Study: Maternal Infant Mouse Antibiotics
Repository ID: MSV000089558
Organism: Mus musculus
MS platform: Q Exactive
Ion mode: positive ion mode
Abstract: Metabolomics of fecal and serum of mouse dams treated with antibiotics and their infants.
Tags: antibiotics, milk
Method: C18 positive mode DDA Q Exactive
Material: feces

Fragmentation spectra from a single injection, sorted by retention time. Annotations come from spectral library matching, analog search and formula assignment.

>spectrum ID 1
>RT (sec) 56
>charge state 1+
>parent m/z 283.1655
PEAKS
283.1656;100% = C14H23N2O4+ (precursor)
266.9250;7%
266.1387;3% = C14H20NO4+
256.9409;2%
251.1388;2% = C13H19N2O3+
239.1496;2%
188.0709;5% = C11H10NO2+
184.1163;2%
183.1131;21% = C9H15N2O2+
166.0865;2% = C9H12NO2+
165.1026;4% = C9H13N2O+
163.0756;8% = C10H11O2+
134.0966;17% = C9H12N+
126.0914;2% = C7H12NO+
122.0714;3%
121.0649;2% = C8H9O+
105.0701;5% = C8H9+
105.0336;3% = C7H5O+
101.0599;6% = C5H9O2+
98.0602;2% = C5H8NO+
89.0598;2%
87.0442;2% = C4H7O2+
84.0810;3% = C5H10N+
83.0606;15% = C4H7N2+
72.0811;2% = C4H10N+
70.0655;4% = C4H8N+
59.0609;2% = C2H7N2+
55.0548;3% = C4H7+
Result: Tentative composition C14H23N2O4+. (p = 0.78)

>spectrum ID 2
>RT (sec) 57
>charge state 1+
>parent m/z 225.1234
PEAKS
225.1237;22% = C11H17N2O3+ (precursor)
210.0529;1%
208.1167;12%
207.1131;100% = C11H15N2O2+
182.0576;1%
180.0655;2%
166.0575;1%
166.0500;3%
165.0549;8% = C9H9O3+
162.1109;4%
161.1075;39% = C10H13N2+
131.0856;1%
124.0759;4%
121.0840;2%
121.0651;3%
113.9635;1%
107.0604;1%
105.0336;1%
101.0595;2%
96.0054;2%
93.0700;6% = C7H9+
91.0542;1%
87.0442;3%
83.0491;1%
79.0542;2%
60.0811;1%
58.0654;2%
55.0545;1%
Result: C11H17N2O3+; most likely C11H16N2O3 as [M+H]+. No structure assigned. (p = 0.93)

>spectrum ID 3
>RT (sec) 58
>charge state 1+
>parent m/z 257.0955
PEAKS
257.0939;18% = C11H17N2O3S+ (precursor)
241.0807;3%
240.1527;3%
240.0886;15%
239.1491;5%
239.0852;100% = C11H15N2O2S+
193.0795;14% = C10H13N2S+
192.0659;4%
191.0817;3%
163.0757;5% = C10H11O2+
149.0599;7% = C9H9O2+
145.0762;8% = C9H9N2+
144.0810;10% = C10H10N+
140.0709;7% = C7H10NO2+
133.0862;5%
133.0319;26% = C5H9O2S+
131.0732;7%
130.0654;3%
105.0336;4% = C7H5O+
104.1071;4%
89.0598;11%
89.0419;3%
87.0265;4%
86.0967;4%
84.0810;7% = C5H10N+
72.0811;5% = C4H10N+
70.0655;8% = C4H8N+
61.0111;4% = C2H5S+
Result: Ion formula C11H17N2O3S+; adduct and structure open. (p = 0.97)

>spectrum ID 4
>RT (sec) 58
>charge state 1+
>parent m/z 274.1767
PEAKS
257.1505;6% = C12H21N2O4+
247.0661;7%
229.1545;16% = C11H21N2O3+
216.1234;14% = C10H18NO4+
203.1392;9% = C9H19N2O3+
193.1337;33% = C11H17N2O+
192.0655;6%
175.1077;24% = C7H15N2O3+
170.1180;6% = C9H16NO2+
157.0973;19% = C7H13N2O2+
143.0818;18% = C6H11N2O2+
134.0814;14% = C5H12NO3+
132.1019;11% = C6H14NO2+
130.0654;8% = C9H8N+
129.1027;17% = C6H13N2O+
126.0221;5%
121.0650;31% = C8H9O+
118.0864;14% = C5H12NO2+
116.0708;28% = C5H10NO2+
115.0868;28% = C5H11N2O+
114.0915;11% = C6H12NO+
95.0604;8% = C5H7N2+
86.0967;22% = C5H12N+
84.0810;13% = C5H10N+
81.0338;5% = C5H5O+
72.0811;100% = C4H10N+
70.0655;13% = C4H8N+
55.0548;6% = C4H7+
Result: C12H24N3O4+; most likely C12H23N3O4 as [M+H]+. No structure assigned. (p = 0.98)

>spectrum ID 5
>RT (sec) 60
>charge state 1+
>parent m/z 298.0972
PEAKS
298.0971;7% = C11H16N5O3S+ (precursor)
251.1393;2%
229.1548;1%
184.1165;1%
183.1130;27%
163.0431;3% = C6H11O3S+
155.1181;13%
146.0603;2%
145.0320;4% = C6H9O2S+
137.0654;6%
137.0592;2%
136.0620;100% = C5H6N5+
97.0286;5% = C5H5O2+
86.0966;1%
84.0809;1%
75.0266;2% = C3H7S+
72.0811;2%
70.0655;3%
61.0111;7% = C2H5S+
Result: Formula C11H15N5O3S, ion [M+H]+. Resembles 5'-methylthioadenosine (CSCC1OC(n2cnc3c(N)ncnc32)C(O)C1O) but not peak for peak; possibly an isomer. Compound class: 5-deoxyribonucleosides.

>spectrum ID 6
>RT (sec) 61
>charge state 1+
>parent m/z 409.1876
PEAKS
206.1006;4%
205.0974;34% = C11H13N2O2+
189.0742;11%
188.0708;100% = C11H10NO2+
159.0917;2%
147.0636;2%
146.0603;17% = C9H8NO+
144.0811;3%
132.0811;1%
84.0809;2%
70.0654;1%
Result: Ion formula C22H25N4O4+; adduct and structure open. Likely class: Indoles and derivatives. (p = 0.99).
Ranked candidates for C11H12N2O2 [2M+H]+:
- Tryptophan, NC(Cc1c[nH]c2ccccc12)C(=O)O: 30%
- not listed: 70%

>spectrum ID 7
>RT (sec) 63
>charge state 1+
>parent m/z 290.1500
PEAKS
290.1505;81% = C15H20N3O3+ (precursor)
274.1447;7%
272.1400;10% = C15H18N3O2+
267.8835;17%
262.0592;7%
246.0797;7%
245.1497;21%
169.0861;9% = C9H13O3+
159.0765;8% = C6H11N2O3+
149.0599;21% = C9H9O2+
144.1021;32% = C7H14NO2+
137.0599;18% = C8H9O2+
132.1022;7% = C6H14NO2+
132.0657;46% = C5H10NO3+
131.0163;9%
126.0223;22%
121.0651;9% = C8H9O+
120.0810;6% = C8H10N+
112.0871;94% = C5H10N3+
111.0443;6% = C6H7O2+
96.0637;6%
95.0605;100% = C5H7N2+
86.0966;16% = C5H12N+
86.0602;13% = C4H8NO+
84.0809;13% = C5H10N+
81.0702;6% = C6H9+
72.0811;14% = C4H10N+
70.0655;24% = C4H8N+
Result: Tentative composition C15H20N3O3+. (p = 0.70)

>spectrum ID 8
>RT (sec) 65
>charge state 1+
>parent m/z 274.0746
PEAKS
274.0749;4% = C11H16NO5S+ (precursor)
257.1954;6%
256.1911;31%
255.1347;3%
239.1277;2%
239.0918;3%
238.1802;3%
214.1807;2%
212.2013;2%
196.1698;12%
194.1908;7%
174.0552;3%
165.0550;3%
150.0634;8%
149.0600;87% = C9H9O2+
128.0708;9% = C6H10NO2+
126.0222;100% = C2H8NO3S+
122.0683;5%
121.0650;51% = C8H9O+
116.1073;5%
116.0708;10% = C5H10NO2+
114.0918;2%
108.0114;6% = C2H6NO2S+
107.0493;6% = C7H7O+
93.0700;3%
86.0966;10% = C5H12N+
72.0812;4% = C4H10N+
70.0655;7% = C4H8N+
Result: C11H16NO5S+; most likely C11H15NO5S as [M+H]+. No structure assigned. (p = 0.97).
Ranked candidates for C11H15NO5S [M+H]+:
- O=C(CCc1cccc(O)c1)NCCS(=O)(=O)O (in silico): 19%
- not listed: 81%

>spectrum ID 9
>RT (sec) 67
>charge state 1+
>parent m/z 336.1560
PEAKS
336.1562;20% = C16H22N3O5+ (precursor)
319.1484;7%
318.1452;26% = C16H20N3O4+
306.1455;5% = C15H20N3O4+
301.1378;4%
300.1348;21% = C16H18N3O3+
295.8781;6%
282.1241;4% = C16H16N3O2+
277.1382;19%
276.1347;100% = C14H18N3O3+
272.1396;8% = C15H18N3O2+
267.8838;4%
259.1279;6%
258.1241;38% = C14H16N3O2+
254.1293;4% = C15H16N3O+
246.1240;17% = C13H16N3O2+
240.1134;5% = C14H14N3O+
230.1288;4% = C13H16N3O+
229.0974;6% = C13H13N2O2+
206.1176;4% = C12H16NO2+
192.1019;7% = C11H14NO2+
188.0708;5% = C11H10NO2+
182.0812;5% = C9H12NO3+
162.0551;14% = C9H8NO2+
136.0760;5% = C8H10NO+
84.0810;5% = C5H10N+
72.0812;8% = C4H10N+
70.0655;4%
Result: C16H22N3O5+; most likely C16H21N3O5 as [M+H]+. No structure assigned. (p = 0.92)

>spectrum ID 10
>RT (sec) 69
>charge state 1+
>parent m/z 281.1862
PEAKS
281.1864;87% = C15H25N2O3+ (precursor)
266.9248;5%
265.1628;3%
264.1597;21% = C15H22NO3+
264.0510;6%
237.0593;2%
236.0557;8%
218.0453;2%
179.0706;8% = C10H11O3+
166.0866;2%
163.0584;2%
162.0552;16%
138.0630;2%
137.0600;33% = C8H9O2+
128.1072;4% = C7H14NO+
120.0809;7% = C8H10N+
116.0708;4%
114.0663;2%
103.1232;12% = C5H15N2+
101.0599;2%
98.0602;2%
87.0999;5%
86.0966;100% = C5H12N+
84.0811;2%
72.0812;3%
70.0655;3%
70.0292;2%
69.0703;5% = C5H9+
Result: C15H25N2O3+; most likely C15H24N2O3 as [M+H]+. No structure assigned. Likely class: Phenols. (p = 0.94).
Ranked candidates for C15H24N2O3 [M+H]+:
- COc1cc(CCC(=O)NCCCCCN)ccc1O (in silico): 21%
- not listed: 79%

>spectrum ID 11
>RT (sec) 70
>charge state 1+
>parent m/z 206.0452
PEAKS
206.0451;100% = C10H8NO4+ (precursor)
201.9342;3%
189.0748;4%
188.0708;21%
184.9698;2%
183.9223;2%
179.0536;9%
178.0501;89% = C9H8NO3+
171.0652;3%
162.0552;41% = C9H8NO2+
161.0963;2%
147.0806;9%
147.0648;5%
146.0603;18%
143.0858;3%
136.0761;3%
135.0916;3%
132.0446;4% = C8H6NO+
129.0700;3%
129.0549;4%
125.0601;3%
119.0857;6%
118.0651;2%
105.0699;2%
101.0598;7%
87.0441;7%
84.9600;4%
73.0652;3%
Result: C10H8NO4+; most likely C10H7NO4 as [M+H]+. No structure assigned. Likely class: Quinolines and derivatives. (p = 0.97).
Ranked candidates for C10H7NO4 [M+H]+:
- xanthurenic acid, O=C(O)c1cc(O)c2cccc(O)c2n1: 21%
- 6-hydroxykynurenic acid, O=C(O)c1cc(=O)c2cc(O)ccc2[nH]1: 4%
- not listed: 75%

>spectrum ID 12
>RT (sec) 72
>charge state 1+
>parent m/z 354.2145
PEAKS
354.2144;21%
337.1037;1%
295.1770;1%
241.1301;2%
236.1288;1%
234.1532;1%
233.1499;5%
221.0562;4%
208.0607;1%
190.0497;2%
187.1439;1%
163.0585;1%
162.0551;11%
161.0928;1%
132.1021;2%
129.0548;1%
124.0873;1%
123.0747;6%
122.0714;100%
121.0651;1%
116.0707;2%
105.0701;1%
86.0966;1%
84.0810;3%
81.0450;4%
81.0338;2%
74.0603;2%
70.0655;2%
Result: Not annotated.

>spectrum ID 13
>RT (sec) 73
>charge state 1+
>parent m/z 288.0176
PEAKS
288.0174;4% = C10H10NO7S+ (precursor)
271.1089;6%
270.0064;10% = C10H8NO6S+
264.8734;5%
248.9007;3%
244.0078;3%
243.0158;13%
242.0121;100% = C9H8NO5S+
237.9092;2%
236.8776;3%
226.8939;4%
211.0872;2%
208.8831;6%
188.0708;3%
163.0588;7%
162.0552;58% = C9H8NO2+
149.0599;7% = C9H9O2+
144.1385;4%
144.1024;2%
130.0865;27%
123.0807;2%
95.0857;2%
86.0966;2%
84.0809;5%
82.0654;2%
72.0812;3%
70.0655;5%
69.0703;3%
Result: C10H10NO7S+; most likely C10H9NO7S as [M+H]+. No structure assigned. (p = 0.95)

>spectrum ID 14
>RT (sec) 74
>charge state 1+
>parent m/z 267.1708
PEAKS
267.1707;92% = C14H23N2O3+ (precursor)
256.9402;7%
251.1484;21%
250.1441;100% = C14H20NO3+
250.1087;6%
233.1180;5%
222.1137;6% = C12H16NO3+
207.1145;5%
179.0709;26% = C10H11O3+
169.1229;5% = C10H17O2+
166.1229;6% = C10H16NO+
163.0755;29% = C10H11O2+
151.0757;39% = C9H11O2+
149.0602;5% = C9H9O2+
137.0600;51% = C8H9O2+
126.0223;6%
123.0445;6% = C7H7O2+
122.0715;7%
121.0651;6% = C8H9O+
118.0865;18% = C5H12NO2+
109.1015;9% = C8H13+
105.0337;28% = C7H5O+
101.0598;11% = C5H9O2+
95.0604;6% = C5H7N2+
87.0442;19% = C4H7O2+
72.0811;71% = C4H10N+
59.0496;6% = C3H7O+
55.0548;6% = C4H7+
Result: Ion formula C14H23N2O3+; adduct and structure open. Likely class: Phenols. (p = 1.00)

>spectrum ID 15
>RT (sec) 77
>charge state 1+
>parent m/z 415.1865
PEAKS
334.0941;5%
292.1022;5%
255.1952;7%
254.1584;16%
253.1550;100% = C13H21N2O3+
251.0755;6%
240.0358;5%
236.1284;44% = C13H18NO3+
203.1029;19% = C8H15N2O4+
185.0924;7% = C8H13N2O3+
173.0928;6% = C7H13N2O3+
165.0549;6% = C9H9O3+
163.0392;60% = C9H7O3+
162.0553;5% = C9H8NO2+
123.0441;6% = C7H7O2+
122.0713;7%
119.0001;5%
116.0710;8% = C5H10NO2+
109.0286;6% = C6H5O2+
104.9844;5%
89.8892;4%
86.0966;10% = C5H12N+
84.0810;14% = C5H10N+
72.0811;24% = C4H10N+
70.0656;25% = C4H8N+
60.0102;4%
55.8914;4%
54.9786;4%
Result: C22H27N2O6+; most likely C22H26N2O6 as [M+H]+. No structure assigned. Likely class: Cinnamic acids and derivatives. (p = 0.94).
Ranked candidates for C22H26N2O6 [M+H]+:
- O=C(C=Cc1ccc(O)c(O)c1)NCCCCNC(=O)CCc1ccc(O)c(O)c1 (in silico): 22%
- not listed: 78%

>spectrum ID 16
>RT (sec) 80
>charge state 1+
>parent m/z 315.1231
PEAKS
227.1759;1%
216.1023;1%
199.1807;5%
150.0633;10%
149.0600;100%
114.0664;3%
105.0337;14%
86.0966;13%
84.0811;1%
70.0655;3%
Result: No confident match or formula.

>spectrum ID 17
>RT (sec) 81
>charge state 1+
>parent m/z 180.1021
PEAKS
180.1021;8% = C10H14NO2+ (precursor)
163.0755;2%
158.9725;4%
157.9741;5%
140.9619;6%
139.9634;9%
135.0806;2%
131.0494;2%
130.9776;2%
129.9792;6%
123.0805;1%
123.0441;6% = C7H7O2+
121.0842;10%
121.0649;6% = C8H9O+
120.0809;100% = C8H10N+ phenylalanine immonium
117.9459;2%
112.9669;15%
111.9685;33%
105.0336;16% = C7H5O+
103.0543;2%
96.9720;2%
95.0492;1%
93.0701;2%
88.9524;1%
79.0544;2%
73.0287;1%
70.9421;3%
69.0451;2%
Result: Best structure, with high confidence: Methyl l-phenylalaninate, COC(=O)C(N)Cc1ccccc1 (C10H13NO2, [M+H]+). Likely class: Carboxylic acids and derivatives. (p = 0.97).
Ranked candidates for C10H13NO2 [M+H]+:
- Methyl l-phenylalaninate, COC(=O)C(N)Cc1ccccc1: 97%
- not listed: 3%

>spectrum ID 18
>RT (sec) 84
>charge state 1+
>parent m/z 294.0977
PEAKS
285.8944;4%
277.0898;8%
276.0869;38% = C14H14NO5+
267.8835;24%
261.0977;8%
260.0011;6%
254.9949;9%
253.0292;5%
236.9848;20%
227.0292;8%
225.0340;5%
221.1286;6%
190.0501;8% = C10H8NO3+
182.0816;8% = C9H12NO3+
177.1026;5%
166.0864;16% = C9H12NO2+
163.0586;11%
162.0552;100% = C9H8NO2+
159.0654;7% = C7H11O4+
144.0811;5% = C10H10N+
136.0760;5% = C8H10NO+
129.0660;6%
120.0810;20% = C8H10N+
86.0966;20%
85.0286;8% = C4H5O2+
72.0812;4% = C4H10N+
70.0655;5% = C4H8N+
69.0339;78% = C4H5O+
Result: C14H16NO6+; most likely C14H15NO6 as [M+H]+. No structure assigned. (p = 0.71)

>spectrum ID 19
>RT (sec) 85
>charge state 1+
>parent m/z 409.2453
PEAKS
409.2455;38% = C20H33N4O5+ (precursor)
373.1086;4%
360.6976;5%
348.1029;5%
343.8063;4%
334.0048;4%
313.1945;6%
312.1921;61% = C15H26N3O4+
308.6758;4%
297.3248;4%
265.1548;6% = C14H21N2O3+
227.0293;9%
215.1394;61% = C10H19N2O3+
213.1238;6% = C10H17N2O3+
201.1236;10% = C9H17N2O3+
195.1130;16% = C10H15N2O2+
178.1984;4%
167.1181;13% = C9H15N2O+
144.0810;14% = C10H10N+
126.0552;58% = C6H8NO2+
120.0809;6% = C8H10N+
117.0986;4%
98.0602;64% = C5H8NO+
86.0967;9% = C5H12N+
84.0810;9% = C5H10N+
84.0013;4%
72.0811;12% = C4H10N+
70.0655;100% = C4H8N+
Result: C20H33N4O5+; most likely C20H32N4O5 as [M+H]+. No structure assigned. Likely class: Polypeptides. (p = 0.97).
Ranked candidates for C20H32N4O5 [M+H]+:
- CC(C)C(NC(=O)C1CCCN1C(=O)C1CCCN1C(=O)C1CCCN1)C(=O)O (in silico): 22%
- not listed: 78%

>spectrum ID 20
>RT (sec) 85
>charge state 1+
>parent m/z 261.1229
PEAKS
261.1237;18% = C14H17N2O3+ (precursor)
257.0335;12%
256.9408;8%
243.1135;8% = C14H15N2O2+
239.0229;32%
238.9297;10%
227.0300;5%
221.0123;16%
215.1182;11% = C13H15N2O+
209.1538;5%
198.1130;5%
197.1076;4%
189.0739;15%
188.0708;100% = C11H10NO2+
161.0710;5% = C9H9N2O+
146.0602;53% = C9H8NO+
145.0861;4%
144.0812;10% = C10H10N+
132.0810;21% = C9H10N+
130.0502;4%
123.0807;4% = C8H11O+
121.1014;9%
109.0650;4% = C7H9O+
101.0599;5% = C5H9O2+
97.0649;5% = C6H9O+
85.0286;6% = C4H5O2+
84.0446;5% = C4H6NO+
70.0655;30% = C4H8N+
Result: C14H17N2O3+; most likely C14H16N2O3 as [M+H]+. No structure assigned. (p = 0.97).
Ranked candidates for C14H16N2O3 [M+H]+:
- 3-(1H-indol-3-yl)-2-(2-oxopropylamino)propanoic acid, CC(=O)CNC(Cc1c[nH]c2ccccc12)C(=O)O: 23%
- 3-(1H-indol-3-yl)-2-(propanoylamino)propanoic acid, CCC(=O)NC(Cc1c[nH]c2ccccc12)C(=O)O (in silico): 3%
- not listed: 74%

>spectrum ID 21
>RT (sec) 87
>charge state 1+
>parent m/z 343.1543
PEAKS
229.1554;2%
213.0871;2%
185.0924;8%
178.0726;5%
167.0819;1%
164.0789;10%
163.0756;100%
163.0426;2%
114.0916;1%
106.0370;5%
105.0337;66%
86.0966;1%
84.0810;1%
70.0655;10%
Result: Not annotated.

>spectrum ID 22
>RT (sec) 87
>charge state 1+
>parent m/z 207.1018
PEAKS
207.1018;18% = C12H15O3+ (precursor)
189.0912;13% = C12H13O2+
184.9697;5%
171.0810;6% = C12H11O+
165.0912;10% = C10H13O2+
162.0552;59%
161.0963;15% = C11H13O+
153.0701;7% = C12H9+
149.0599;5% = C9H9O2+
148.0839;8%
147.0807;100% = C10H11O+
143.9968;6%
143.0858;34% = C11H11+
133.1015;5% = C10H13+
129.0700;23% = C10H9+
128.0622;5%
123.0444;6% = C7H7O2+
120.0892;7%
119.0857;51% = C9H11+
117.0700;10% = C9H9+
105.0700;18% = C8H9+
105.0336;6% = C7H5O+
91.0544;23% = C7H7+
87.0443;8% = C4H7O2+
84.9599;13%
73.0652;5% = C4H9O+
73.0288;4% = C3H5O2+
67.0546;14% = C5H7+
Result: Ion formula C12H15O3+; adduct and structure open. (p = 1.00).
Ranked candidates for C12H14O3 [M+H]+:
- CC(=O)C=CC=CC=CC1CCC(=O)O1 (in silico): 6%
- 1,5,5a,6,7,8a,9,9a-octahydroazuleno[6,7-b]furan-2,8-dione, O=C1CC2CC3C(=O)CCC3CC=C2O1: 6%
- not listed: 88%
